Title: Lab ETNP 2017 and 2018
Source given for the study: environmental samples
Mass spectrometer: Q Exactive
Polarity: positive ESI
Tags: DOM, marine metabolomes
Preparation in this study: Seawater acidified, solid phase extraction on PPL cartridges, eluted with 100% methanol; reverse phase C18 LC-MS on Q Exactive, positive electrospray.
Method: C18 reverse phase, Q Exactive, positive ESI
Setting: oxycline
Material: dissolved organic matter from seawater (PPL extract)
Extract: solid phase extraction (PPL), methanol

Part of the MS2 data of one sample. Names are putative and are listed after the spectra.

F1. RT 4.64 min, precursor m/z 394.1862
187.1119 56 C13H15O+
189.1275 114 C13H17O+
190.1356 122 C13H18O+•
191.1430 43 C13H19O+
215.1058 28
216.1162 20
257.1533 32
267.1387 51 C18H19O2+ (C2H9NO5 lost)
269.1546 40 C18H21O2+ (C2H7NO5 lost)
285.1483 56 C18H21O3+ (C2H7NO4 lost)
295.1332 129 C19H19O3+ (CH9NO4 lost)
313.1434 259 C19H21O4+ (CH7NO3 lost)
323.1271 45 C20H19O4+ (H9NO3 lost)
331.1530 121 C19H23O5+ (CH5NO2 lost)
341.1382 110 C20H21O5+ (2 H2O + NH3 lost)
359.1491 999 C20H23O6+ (H2O + NH3 lost)
377.1606 32
394.1863 446 precursor
F2. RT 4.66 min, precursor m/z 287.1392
197.0840 41
198.0916 24
198.1282 45 C14H16N+ (C2H3NO3 lost)
211.0993 56
213.1028 29
214.1099 289 C13H14N2O+•
226.1233 363 C15H16NO+ (CH3NO2 lost)
227.1181 51 C14H15N2O+ (C2H4O2 lost)
228.1256 75
241.0970 58 C14H13N2O2+ (C2H6O lost)
241.1348 113
242.1411 136 C15H18N2O+•
243.1494 999 C15H19N2O+ (CO2 lost)
258.0994 47
269.1282 92 C16H17N2O2+ (H2O lost)
272.1161 36
287.1393 769 precursor
F3. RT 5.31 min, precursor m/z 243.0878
172.0869 206 C10H10N3+ (C2HNO2 lost)
174.1030 18
190.0970 10
197.1327 5
198.0665 26 C11H8N3O+ (CH3NO lost)
200.0821 33 C11H10N3O+ (HNCO lost)
216.0769 176 C11H10N3O2+ (HCN lost)
218.0931 14
243.0879 999 precursor
F4. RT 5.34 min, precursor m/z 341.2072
84.0810 77 C5H10N+
86.0966 104 C5H12N+
121.1012 32 C9H13+
123.1170 26 C9H15+
133.1009 21
138.0914 59 C8H12NO+
139.1122 82 C9H15O+
145.1009 23 C11H13+ (C6H16N2O5 lost)
149.0964 43 C10H13O+ (C7H16N2O4 lost)
150.1278 35 C10H16N+ (C7H13NO5 lost)
164.1075 45 C10H14NO+ (C7H15NO4 lost)
166.1226 66 C10H16NO+ (C7H13NO4 lost)
177.1644 24 C13H21+ (C4H8N2O5 lost)
178.1227 21
180.1385 138 C11H18NO+ (C6H11NO4 lost)
205.1591 26 C14H21O+ (C3H8N2O4 lost)
210.1125 56 C11H16NO3+ (C6H13NO2 lost)
220.1326 22
220.1701 24 C14H22NO+ (C3H7NO4 lost)
231.1381 22
234.1858 52 C15H24NO+ (C2H5NO4 lost)
236.1646 34 C14H22NO2+ (C3H7NO3 lost)
249.1963 152 C15H25N2O+ (C2H4O4 lost)
252.1966 25 C15H26NO2+ (C2H3NO3 lost)
253.1915 34 C14H25N2O2+ (C3H4O3 lost)
259.1324 23
262.1799 163 C16H24NO2+ (CH5NO3 lost)
277.1912 227 C16H25N2O2+ (CH2O2 + H2O lost)
279.2065 157 C16H27N2O2+ (CH2O3 lost)
280.1910 134 C16H26NO3+ (CH3NO2 lost)
295.2018 568 C16H27N2O3+ (CH2O2 lost)
305.1372 22
305.1871 147 C17H25N2O3+ (2 H2O lost)
323.1586 21
323.1964 115 C17H27N2O4+ (H2O lost)
341.2075 999 precursor
F5. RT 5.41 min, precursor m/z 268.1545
133.0649 22
147.1168 35
159.1170 47 C12H15+ (C2H7NO4 lost)
161.1327 24
162.0916 38
162.1281 22
176.1070 35
187.1116 78 C13H15O+ (CH7NO3 lost)
189.1279 96 C13H17O+ (CH5NO3 lost)
190.1228 999 C12H16NO+ (C2H6O3 lost)
204.1385 308 C13H18NO+ (CH2O2 + H2O lost)
205.1228 26
222.1486 57 C13H20NO2+ (CH2O2 lost)
250.1440 897 C14H20NO3+ (H2O lost)
268.1546 143 precursor
F6. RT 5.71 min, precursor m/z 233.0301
153.0006 12
154.0085 17
155.0162 90 C7H7O2S+ (C2H6OS lost)
157.0319 12
166.0085 15
167.0162 61 C8H7O2S+ (CH6OS lost)
170.0396 158 C8H10O2S+•
171.0110 19
184.9721 20
185.0269 33 C8H9O3S+ (CH4S lost)
199.9959 188 C8H8O2S2+•
201.0039 337 C8H9O2S2+ (CH4O lost)
202.9832 103 C7H7O3S2+ (C2H6 lost)
215.0193 10
216.0275 119 C9H12O2S2+•
218.0068 512 C8H10O3S2+•
233.0302 999 precursor
F7. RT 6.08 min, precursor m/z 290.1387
122.0601 65 C7H8NO+ (C9H12O3 lost)
125.0593 24
143.0859 28
145.0886 21
160.0763 27
160.1124 115 C11H14N+ (C5H6O4 lost)
162.0915 109 C10H12NO+ (C6H8O3 lost)
169.0863 27
172.0759 101 C11H10NO+ (C5H10O3 lost)
174.0915 58 C11H12NO+ (C5H8O3 lost)
186.0920 35
187.0987 21
188.1071 999 C12H14NO+ (C4H6O3 lost)
190.0857 74 C11H12NO2+ (C5H8O2 lost)
198.0916 40 C13H12NO+ (C3H8O3 lost)
202.1228 45 C13H16NO+ (C3H4O3 lost)
216.1020 485 C13H14NO2+ (C3H6O2 lost)
226.1231 51 C15H16NO+ (CH2O2 + H2O lost)
227.1068 20
230.1178 153 C14H16NO2+ (C2H4O2 lost)
244.1326 77 C15H18NO2+ (CH2O2 lost)
254.1177 79 C16H16NO2+ (2 H2O lost)
272.1284 512 C16H18NO3+ (H2O lost)
272.1607 24
290.1393 266 precursor
F8. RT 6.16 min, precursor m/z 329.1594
91.0542 30
93.0693 35
105.0703 29
109.0653 31
131.0856 88 C10H11+ (C6H14O7 lost)
137.0593 32
145.0653 34
145.1015 81 C11H13+ (C5H12O7 lost)
149.0596 32
149.0962 31
155.0858 64 C12H11+ (C4H14O7 lost)
159.0804 110 C11H11O+ (C5H14O6 lost)
173.0962 177 C12H13O+ (C4H12O6 lost)
175.0758 42 C11H11O2+ (C5H14O5 lost)
177.0907 53 C11H13O2+ (C5H12O5 lost)
183.0805 73 C13H11O+ (C3H14O6 lost)
187.0748 105
191.1062 41 C12H15O2+ (C4H10O5 lost)
201.0909 295 C13H13O2+ (C3H12O5 lost)
203.0711 32
205.0864 71
219.1013 250 C13H15O3+ (C3H10O4 lost)
229.0855 159 C14H13O3+ (C2H12O4 lost)
233.1173 241 C14H17O3+ (C2H8O4 lost)
235.0974 93 C13H15O4+ (C3H10O3 lost)
237.1128 70 C13H17O4+ (C3H8O3 lost)
247.0964 385 C14H15O4+ (C2H10O3 lost)
251.1279 94 C14H19O4+ (C2H6O3 lost)
261.1122 999 C15H17O4+ (CH8O3 lost)
265.1067 178 C14H17O5+ (C2H8O2 lost)
269.0926 28
279.1227 673 C15H19O5+ (CH6O2 lost)
283.1693 31
294.1405 47
297.1339 81 C15H21O6+ (CH4O lost)
311.1283 34
F9. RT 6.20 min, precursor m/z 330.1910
97.0648 35
102.0293 24
119.0851 33
143.0856 63 C11H11+ (C5H17NO6 lost)
155.1064 88 C9H15O2+ (C7H13NO4 lost)
157.1016 86 C12H13+ (C4H15NO6 lost)
167.0858 93 C13H11+ (C3H17NO6 lost)
171.0808 38
171.1176 76 C13H15+ (C3H13NO6 lost)
173.0959 42 C12H13O+ (C4H15NO5 lost)
183.0804 34
185.0963 286 C13H13O+ (C3H15NO5 lost)
195.1174 28
199.1115 304 C14H15O+ (C2H13NO5 lost)
203.1070 126 C13H15O2+ (C3H13NO4 lost)
209.0961 117
209.1161 42
217.1221 347 C14H17O2+ (C2H11NO4 lost)
227.1069 544 C15H15O2+ (CH13NO4 lost)
231.1378 187 C15H19O2+ (CH9NO4 lost)
235.1312 43
241.1225 36
245.1174 999 C15H17O3+ (CH11NO3 lost)
249.1494 36
259.1332 371 C16H19O3+ (H9NO3 lost)
262.1152 41
263.1280 340 C15H19O4+ (CH9NO2 lost)
267.1595 36
277.1436 978 C16H21O4+ (2 H2O + NH3 lost)
281.1379 35
284.1649 37
285.1330 30
295.1536 281 C16H23O5+ (H2O + NH3 lost)
312.1611 30
313.1640 74 C16H25O6+ (NH3 lost)
F10. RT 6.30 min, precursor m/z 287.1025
179.0603 113 C12H7N2+ (C3H8O4 lost)
181.0759 57 C12H9N2+ (C3H6O4 lost)
211.0866 130 C13H11N2O+ (C2H4O3 lost)
213.0654 33
255.0764 999 C14H11N2O3+ (CH4O lost)
287.1023 459 precursor
F11. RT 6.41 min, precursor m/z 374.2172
108.0888 23
109.1018 26
121.1007 32
133.1016 25
135.0802 27
135.1168 63 C10H15+
137.0966 27
147.1168 72 C11H15+
159.1172 33
171.1168 65 C13H15+
173.1326 50 C13H17+
177.1276 85 C12H17O+ (C6H15NO6 lost)
179.1080 21
189.1273 112 C13H17O+ (C5H15NO6 lost)
191.1433 205 C13H19O+ (C5H13NO6 lost)
199.1120 26
201.1640 46 C15H21+ (C3H11NO7 lost)
205.1225 72 C13H17O2+ (C5H15NO5 lost)
207.1382 27
217.1226 78
223.1328 358 C13H19O3+ (C5H13NO4 lost)
229.1595 65 C16H21O+ (C2H11NO6 lost)
235.1329 209
247.1701 108 C16H23O2+ (C2H9NO5 lost)
253.1439 144 C14H21O4+ (C4H11NO3 lost)
263.1641 172 C16H23O3+ (C2H9NO4 lost)
265.1803 193 C16H25O3+ (C2H7NO4 lost)
275.1631 149
281.1751 24
293.1758 103 C17H25O4+ (CH7NO3 lost)
311.1491 52 C16H23O6+ (C2H9NO lost)
311.1853 999 C17H27O5+ (CH5NO2 lost)
333.1302 67
333.1696 57
F12. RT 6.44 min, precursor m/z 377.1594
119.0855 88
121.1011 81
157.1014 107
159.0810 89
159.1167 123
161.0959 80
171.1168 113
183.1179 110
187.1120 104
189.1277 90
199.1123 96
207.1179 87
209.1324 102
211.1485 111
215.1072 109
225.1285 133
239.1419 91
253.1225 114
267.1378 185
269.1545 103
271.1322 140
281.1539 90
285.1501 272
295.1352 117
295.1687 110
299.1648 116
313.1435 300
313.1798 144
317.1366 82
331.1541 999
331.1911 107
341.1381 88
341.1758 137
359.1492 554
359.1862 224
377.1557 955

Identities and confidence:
F1 (394.1862): Ion C20H28NO7+, likely [M+NH4]+ of C20H24O7; structure open.
F2 (287.1392): Ion C16H19N2O3+, likely [M+H]+ of C16H18N2O3; structure open.
F3 (243.0878): Putatively lumichrome (C12H10N4O2, [M+H]+): Cc1cc2nc3[nH]c(=O)[nH]c(=O)c3nc2cc1C. (Organoheterocyclic compounds > Pteridines and derivatives)
F4 (341.2072): Ion C17H29N2O5+, likely [M+H]+ of C17H28N2O5; structure open.
F5 (268.1545): Ion C14H22NO4+, likely [M+H]+ of C14H21NO4; structure open.
F6 (233.0301): Ion C9H13O3S2+, likely [M+H]+ of C9H12O3S2; structure open.
F7 (290.1387): Ion C16H20NO4+, likely [M+H]+ of C16H19NO4; structure open.
F8 (329.1594): Ion C16H25O7+, likely [M+H]+ of C16H24O7; structure open.
F9 (330.1910): Ion C16H28NO6+, likely [M+NH4]+ of C16H24O6; structure open.
F10 (287.1025): Ion C15H15N2O4+, likely [M+H]+ of C15H14N2O4; structure open. Likely class: Harmala alkaloids.
Chance of each structure for C15H14N2O4 [M+H]+: 0.19 COC(OC)c1nc(C(=O)O)cc2c1[nH]c1ccccc12 (in silico) | 0.81 other
F11 (374.2172): Ion C18H32NO7+, likely [M+NH4]+ of C18H28O7; structure open.
F12 (377.1594): No annotation.
